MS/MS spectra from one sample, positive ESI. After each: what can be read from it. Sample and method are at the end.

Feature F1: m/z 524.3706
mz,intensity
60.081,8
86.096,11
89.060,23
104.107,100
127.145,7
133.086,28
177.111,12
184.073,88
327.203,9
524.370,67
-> Lipid: LPC 18:0 (C26H54NO7P, [M+H]+). Branching and the place of the chain on the backbone are not determined. RT = 21.2 min.
Peaks:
- 524.370 = C26H55NO7P+ (precursor)
- 184.073 = C5H15NO4P+
- 104.107 = C5H14NO+
- 86.096 = C5H12N+
- 60.081 = C3H10N+

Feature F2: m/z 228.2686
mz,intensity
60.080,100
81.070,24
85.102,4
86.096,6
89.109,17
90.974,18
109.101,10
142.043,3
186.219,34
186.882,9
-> Ion formula C15H34N+; adduct and structure open. Likely class: Organonitrogen compounds. Confidence 0.98. RT = 15.8 min.
Peaks:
- 86.096 = C5H12N+
- 60.080 = C3H10N+

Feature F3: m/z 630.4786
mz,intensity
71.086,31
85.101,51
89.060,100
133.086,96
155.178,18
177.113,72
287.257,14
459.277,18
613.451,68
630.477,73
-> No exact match. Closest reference: Polidocanol, CCCCCCCCCCCCOCCOCCOCCOCCOCCOCCOCCOCCOCCO ([M+NH4]+ 600.4681), shifted by +30.0106 (+CH2O). That gives C31H64O11 ([M+NH4]+). The formula is firmer than the structure. RT = 20.5 min.
Peaks:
- 630.477 = C31H68NO11+ (precursor)
- 613.451 = C31H65O11+ (NH3 lost)
- 287.257 = C17H35O3+
- 177.113 = C8H17O4+
- 133.086 = C6H13O3+
- 89.060 = C4H9O2+
- 85.101 = C6H13+
- 71.086 = C5H11+

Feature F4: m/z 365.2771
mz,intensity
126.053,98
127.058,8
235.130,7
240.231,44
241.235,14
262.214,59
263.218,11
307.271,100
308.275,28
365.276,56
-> Lauramidopropyl betaine, CCCCCCCCCCCC(=O)NCCC[N+](C)(C)CC(=O)[O-] or a close isomer (C19H38N2O3, [M+Na]+). Likely class: Carboxylic acids and derivatives. Confidence 0.93. RT = 17.4 min.
Structure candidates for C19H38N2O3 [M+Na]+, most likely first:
- Lauramidopropyl betaine, CCCCCCCCCCCC(=O)NCCC[N+](C)(C)CC(=O)[O-] (0.93)
- something else (0.07)
Peaks:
- 365.276 = C19H38N2NaO3+ (precursor)
- 307.271 = C17H36N2NaO+ (C2H2O2 lost)
- 262.214 = C15H29NNaO+
- 240.231 = C15H30NO+
- 235.130 = C12H20NaO3+
- 126.053 = C4H9NNaO2+

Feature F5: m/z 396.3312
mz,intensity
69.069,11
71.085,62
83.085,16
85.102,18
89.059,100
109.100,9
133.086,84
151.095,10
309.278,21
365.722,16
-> Likely formula C20H42O6 ([M+NH4]+, ion C20H46NO6+). Likely class: Organooxygen compounds. Confidence 0.90. RT = 19.4 min.
Structure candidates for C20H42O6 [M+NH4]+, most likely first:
- 2-[2-[2-[2-(2-decoxyethoxy)ethoxy]ethoxy]ethoxy]ethanol, CCCCCCCCCCOCCOCCOCCOCCOCCO (0.14)
- CCCCCCCCC(C)OCCOCCOCCOCCOCCO (0.13)
- CCCCCCC(C)CCOCCOCCOCCOCCOCCO (0.04)
- CCCCCCCC(CC)OCCOCCOCCOCCOCCO (0.03)
- something else (0.66)
Peaks:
- 133.086 = C6H13O3+
- 89.059 = C4H9O2+
- 85.102 = C6H13+
- 83.085 = C6H11+
- 71.085 = C5H11+
- 69.069 = C5H9+

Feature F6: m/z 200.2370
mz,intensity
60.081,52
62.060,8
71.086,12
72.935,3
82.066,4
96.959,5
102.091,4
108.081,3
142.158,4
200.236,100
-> Likely formula C13H30N ([M]+, ion C13H30N+). Likely class: Organonitrogen compounds. Confidence 0.95. RT = 15.8 min.
Structure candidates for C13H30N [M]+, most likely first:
- decyltrimethylammonium ion, CCCCCCCCCC[N+](C)(C)C (0.46)
- something else (0.54)
Peaks:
- 200.236 = C13H30N+ (precursor)
- 142.158 = C9H20N+ (C4H10 lost)
- 71.086 = C5H11+
- 60.081 = C3H10N+

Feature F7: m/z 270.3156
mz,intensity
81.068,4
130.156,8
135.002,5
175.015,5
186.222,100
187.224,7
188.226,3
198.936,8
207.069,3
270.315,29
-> Ion formula C18H40N+; adduct and structure open. Likely class: Organonitrogen compounds. Confidence 0.97. RT = 17.1 min.
Peaks:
- 270.315 = C18H40N+ (precursor)
- 186.222 = C12H28N+ (C6H12 lost)

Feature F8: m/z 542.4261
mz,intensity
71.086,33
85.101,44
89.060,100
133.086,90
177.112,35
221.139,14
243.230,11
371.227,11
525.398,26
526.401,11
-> Level 3: related to the [M+NH4]+ ion of Polidocanol, CCCCCCCCCCCCOCCOCCOCCOCCOCCOCCOCCOCCOCCO, with -C3H6O (-58.0419 Da). Formula C27H56O9, [M+NH4]+. The formula is firmer than the structure. RT = 20.4 min.
Peaks:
- 525.398 = C27H57O9+ (NH3 lost)
- 371.227 = C16H35O9+
- 221.139 = C10H21O5+
- 177.112 = C8H17O4+
- 133.086 = C6H13O3+
- 89.060 = C4H9O2+
- 85.101 = C6H13+
- 71.086 = C5H11+

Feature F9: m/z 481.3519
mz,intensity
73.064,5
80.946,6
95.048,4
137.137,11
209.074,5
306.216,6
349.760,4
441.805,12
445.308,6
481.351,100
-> Unknown. RT = 22.5 min

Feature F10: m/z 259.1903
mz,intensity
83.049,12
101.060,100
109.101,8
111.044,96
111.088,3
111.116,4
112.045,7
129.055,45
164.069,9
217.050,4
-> Likely formula C14H26O4 ([M+H]+, ion C14H27O4+). Likely class: Fatty Acyls. Confidence 0.99. RT = 19.3 min.
Structure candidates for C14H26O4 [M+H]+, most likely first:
- Diisobutyl adipate, CC(C)COC(=O)CCCCC(=O)OCC(C)C (0.25)
- dibutyladipate, CCCCOC(=O)CCCCC(=O)OCCCC (0.14)
- something else (0.61)
Peaks:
- 129.055 = C6H9O3+
- 111.044 = C6H7O2+
- 109.101 = C8H13+
- 101.060 = C5H9O2+
- 83.049 = C5H7O+

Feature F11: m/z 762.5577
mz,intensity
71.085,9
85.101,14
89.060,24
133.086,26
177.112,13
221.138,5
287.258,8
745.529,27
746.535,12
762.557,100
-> Likely formula C37H76O14 ([M+NH4]+, ion C37H80NO14+). Likely class: Organooxygen compounds. Confidence 0.91. RT = 20.2 min.
Structure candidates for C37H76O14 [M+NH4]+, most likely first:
- CCCCCCCCCCCOCCOCCOCCOCCOCCOCCOCCOCCOCCOCCOCCOCCOCCO (0.50)
- something else (0.50)
Peaks:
- 762.557 = C37H80NO14+ (precursor)
- 745.529 = C37H77O14+ (NH3 lost)
- 287.258 = C17H35O3+
- 221.138 = C10H21O5+
- 177.112 = C8H17O4+
- 133.086 = C6H13O3+
- 89.060 = C4H9O2+
- 85.101 = C6H13+
- 71.085 = C5H11+

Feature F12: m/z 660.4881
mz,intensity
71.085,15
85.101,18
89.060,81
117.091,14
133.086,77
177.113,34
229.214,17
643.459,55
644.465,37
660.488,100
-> Likely formula C32H66O12 ([M+NH4]+, ion C32H70NO12+). Likely class: Organooxygen compounds. Confidence 0.94. RT = 19.6 min.
Structure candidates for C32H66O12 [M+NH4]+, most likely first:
- CCCCCCCCCCOCCOCCOCCOCCOCCOCCOCCOCCOCCOCCOCCO (0.44)
- something else (0.56)
Peaks:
- 660.488 = C32H70NO12+ (precursor)
- 643.459 = C32H67O12+ (NH3 lost)
- 177.113 = C8H17O4+
- 133.086 = C6H13O3+
- 117.091 = C6H13O2+
- 89.060 = C4H9O2+
- 85.101 = C6H13+
- 71.085 = C5H11+

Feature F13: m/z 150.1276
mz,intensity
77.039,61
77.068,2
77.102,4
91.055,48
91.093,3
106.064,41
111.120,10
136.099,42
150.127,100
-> Ion formula C10H16N+; adduct and structure open. Confidence 1.00. RT = 22.2 min.
Peaks:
- 150.127 = C10H16N+ (precursor)
- 106.064 = C7H8N+ (C3H8 lost)
- 91.055 = C7H7+ (C3H9N lost)
- 77.039 = C6H5+ (C4H11N lost)

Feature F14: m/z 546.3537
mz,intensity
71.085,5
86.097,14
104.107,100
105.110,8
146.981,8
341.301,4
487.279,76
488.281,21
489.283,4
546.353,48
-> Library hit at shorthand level: LPC 18:0 | C26H54NO7P | [M+Na]+. Compound class: lysophosphatidylcholine. RT = 21.1 min.
Peaks:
- 546.353 = C26H54NNaO7P+ (precursor)
- 487.279 = C23H45NaO7P+ (C3H9N lost)
- 146.981 = C2H5NaO4P+
- 104.107 = C5H14NO+
- 86.097 = C5H12N+

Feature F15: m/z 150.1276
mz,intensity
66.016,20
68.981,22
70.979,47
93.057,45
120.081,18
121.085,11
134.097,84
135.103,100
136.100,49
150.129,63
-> Ion formula C10H16N+; adduct and structure open. Confidence 0.93. RT = 21.2 min.
Peaks:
- 150.129 = C10H16N+ (precursor)
- 135.103 = C9H13N+•
- 134.097 = C9H12N+ (CH4 lost)
- 120.081 = C8H10N+ (C2H6 lost)
- 93.057 = C6H7N+•

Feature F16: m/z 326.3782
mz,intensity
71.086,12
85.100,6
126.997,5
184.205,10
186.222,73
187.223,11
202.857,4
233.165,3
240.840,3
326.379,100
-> Ion formula C22H48N+; adduct and structure open. Likely class: Organonitrogen compounds. Confidence 1.00. RT = 18.6 min.
Peaks:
- 326.379 = C22H48N+ (precursor)
- 186.222 = C12H28N+
- 184.205 = C12H26N+
- 85.100 = C6H13+
- 71.086 = C5H11+

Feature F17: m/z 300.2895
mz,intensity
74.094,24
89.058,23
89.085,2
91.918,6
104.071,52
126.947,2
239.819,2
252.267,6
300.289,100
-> Ion formula C18H38NO2+; adduct and structure open. Confidence 0.97. RT = 18.9 min.
Peaks:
- 300.289 = C18H38NO2+ (precursor)
- 252.267 = C17H34N+ (CH4O2 lost)
- 104.071 = C4H10NO2+

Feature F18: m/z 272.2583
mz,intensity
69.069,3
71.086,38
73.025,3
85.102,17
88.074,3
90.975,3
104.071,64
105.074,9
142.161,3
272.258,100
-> Ion formula C16H34NO2+; adduct and structure open. Confidence 1.00. RT = 17.6 min.
Structure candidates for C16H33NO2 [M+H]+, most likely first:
- 2-(Dodecyldimethylammonio)acetate, CCCCCCCCCCCC[N+](C)(C)CC(=O)[O-] (0.30)
- something else (0.70)
Peaks:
- 272.258 = C16H34NO2+ (precursor)
- 104.071 = C4H10NO2+
- 85.102 = C6H13+
- 71.086 = C5H11+
- 69.069 = C5H9+

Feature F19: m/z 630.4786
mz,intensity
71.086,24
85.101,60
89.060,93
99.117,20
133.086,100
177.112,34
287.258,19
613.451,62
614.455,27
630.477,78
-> Level 3: related to the [M+NH4]+ ion of Polidocanol, CCCCCCCCCCCCOCCOCCOCCOCCOCCOCCOCCOCCOCCO, with +CH2O (+30.0106 Da). Ion C31H68NO11+, neutral C31H64O11. Treat the relationship as a lead only. RT = 20.0 min.
Peaks:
- 630.477 = C31H68NO11+ (precursor)
- 613.451 = C31H65O11+ (NH3 lost)
- 287.258 = C17H35O3+
- 177.112 = C8H17O4+
- 133.086 = C6H13O3+
- 99.117 = C7H15+
- 89.060 = C4H9O2+
- 85.101 = C6H13+
- 71.086 = C5H11+

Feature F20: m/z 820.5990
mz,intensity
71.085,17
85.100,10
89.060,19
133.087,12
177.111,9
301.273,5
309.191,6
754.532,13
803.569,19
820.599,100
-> Ion formula C40H86NO15+; adduct and structure open. Likely class: Organooxygen compounds. Confidence 0.91. RT = 20.6 min.
Peaks:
- 820.599 = C40H86NO15+ (precursor)
- 803.569 = C40H83O15+ (NH3 lost)
- 754.532 = C38H76NO13+ (C2H10O2 lost)
- 309.191 = C14H29O7+
- 301.273 = C18H37O3+
- 177.111 = C8H17O4+
- 133.087 = C6H13O3+
- 89.060 = C4H9O2+
- 85.100 = C6H13+
- 71.085 = C5H11+

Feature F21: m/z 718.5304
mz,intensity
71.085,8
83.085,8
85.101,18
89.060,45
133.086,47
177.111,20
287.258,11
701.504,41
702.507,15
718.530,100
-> Likely formula C35H72O13 ([M+NH4]+, ion C35H76NO13+). Likely class: Organooxygen compounds. Confidence 0.94. RT = 20.0 min.
Structure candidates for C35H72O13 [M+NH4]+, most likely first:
- CCCCCCCCCCCOCCOCCOCCOCCOCCOCCOCCOCCOCCOCCOCCOCCO (0.43)
- something else (0.57)
Peaks:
- 718.530 = C35H76NO13+ (precursor)
- 701.504 = C35H73O13+ (NH3 lost)
- 287.258 = C17H35O3+
- 177.111 = C8H17O4+
- 133.086 = C6H13O3+
- 89.060 = C4H9O2+
- 85.101 = C6H13+
- 83.085 = C6H11+
- 71.085 = C5H11+

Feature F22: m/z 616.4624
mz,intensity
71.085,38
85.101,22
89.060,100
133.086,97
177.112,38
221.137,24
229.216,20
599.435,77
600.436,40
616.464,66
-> Likely formula C30H62O11 ([M+NH4]+, ion C30H66NO11+). Likely class: Organooxygen compounds. Confidence 0.95. RT = 19.6 min.
Structure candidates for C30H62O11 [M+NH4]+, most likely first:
- CCCCCCCCCCOCCOCCOCCOCCOCCOCCOCCOCCOCCOCCO (0.46)
- something else (0.54)
Peaks:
- 616.464 = C30H66NO11+ (precursor)
- 599.435 = C30H63O11+ (NH3 lost)
- 229.216 = C14H29O2+
- 221.137 = C10H21O5+
- 177.112 = C8H17O4+
- 133.086 = C6H13O3+
- 89.060 = C4H9O2+
- 85.101 = C6H13+
- 71.085 = C5H11+

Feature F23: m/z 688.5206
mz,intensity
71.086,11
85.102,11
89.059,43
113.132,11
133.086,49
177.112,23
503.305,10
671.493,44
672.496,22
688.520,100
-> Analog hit: Polidocanol | CCCCCCCCCCCCOCCOCCOCCOCCOCCOCCOCCOCCOCCO | [M+NH4]+ | delta +88.0524 | +C4H8O2. Ion C34H74NO12+, neutral C34H70O12. The formula is firmer than the structure. RT = 20.5 min.
Peaks:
- 688.520 = C34H74NO12+ (precursor)
- 671.493 = C34H71O12+ (NH3 lost)
- 503.305 = C22H47O12+
- 177.112 = C8H17O4+
- 133.086 = C6H13O3+
- 113.132 = C8H17+
- 89.059 = C4H9O2+
- 85.102 = C6H13+
- 71.086 = C5H11+

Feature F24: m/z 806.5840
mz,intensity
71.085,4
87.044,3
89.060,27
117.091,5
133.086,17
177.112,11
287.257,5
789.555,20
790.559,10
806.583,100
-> Likely formula C39H80O15 ([M+NH4]+, ion C39H84NO15+). Likely class: Organooxygen compounds. Confidence 0.93. RT = 20.2 min.
Structure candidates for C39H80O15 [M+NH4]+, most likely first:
- CCCCCCCCCCCOCCOCCOCCOCCOCCOCCOCCOCCOCCOCCOCCOCCOCCOCCO (0.47)
- something else (0.53)
Peaks:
- 806.583 = C39H84NO15+ (precursor)
- 789.555 = C39H81O15+ (NH3 lost)
- 287.257 = C17H35O3+
- 177.112 = C8H17O4+
- 133.086 = C6H13O3+
- 117.091 = C6H13O2+
- 89.060 = C4H9O2+
- 87.044 = C4H7O2+
- 71.085 = C5H11+

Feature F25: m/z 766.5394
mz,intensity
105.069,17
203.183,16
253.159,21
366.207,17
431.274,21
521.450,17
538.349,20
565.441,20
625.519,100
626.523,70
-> Fragments are those of a phosphatidylethanolamine. Mass fits PE 38:5, C43H76NO8P, as [M+H]+. RT = 22.6 min.
Peaks:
- 625.519 = C41H69O4+
- 538.349 = C26H53NO8P+
- 431.274 = C19H44O8P+
- 366.207 = C23H28NO3+
- 253.159 = C18H21O+
- 105.069 = C8H9+

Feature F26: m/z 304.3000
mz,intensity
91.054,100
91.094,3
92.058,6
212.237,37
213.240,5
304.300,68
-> Benzododecinium, CCCCCCCCCCCC[N+](C)(C)Cc1ccccc1 or a close isomer (C21H38N, [M]+). Likely class: Benzene and substituted derivatives. Confidence 0.93. RT = 17.8 min.
Structure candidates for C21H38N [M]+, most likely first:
- Benzododecinium, CCCCCCCCCCCC[N+](C)(C)Cc1ccccc1 (0.93)
- something else (0.07)
Peaks:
- 304.300 = C21H38N+ (precursor)
- 212.237 = C14H30N+ (C7H8 lost)
- 91.054 = C7H7+

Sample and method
Organism or sample type: Homo sapiens
Mass spectrometer: 6540 Q-TOF LC/MS
Preparation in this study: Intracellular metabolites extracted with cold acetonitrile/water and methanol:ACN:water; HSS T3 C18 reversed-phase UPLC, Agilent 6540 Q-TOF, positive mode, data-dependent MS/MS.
Sample metadata: treatment: unstimulated control; time: 16 h; material: MAIT cells (CD161+ TCR Va7.2+), intracellular extract
Title: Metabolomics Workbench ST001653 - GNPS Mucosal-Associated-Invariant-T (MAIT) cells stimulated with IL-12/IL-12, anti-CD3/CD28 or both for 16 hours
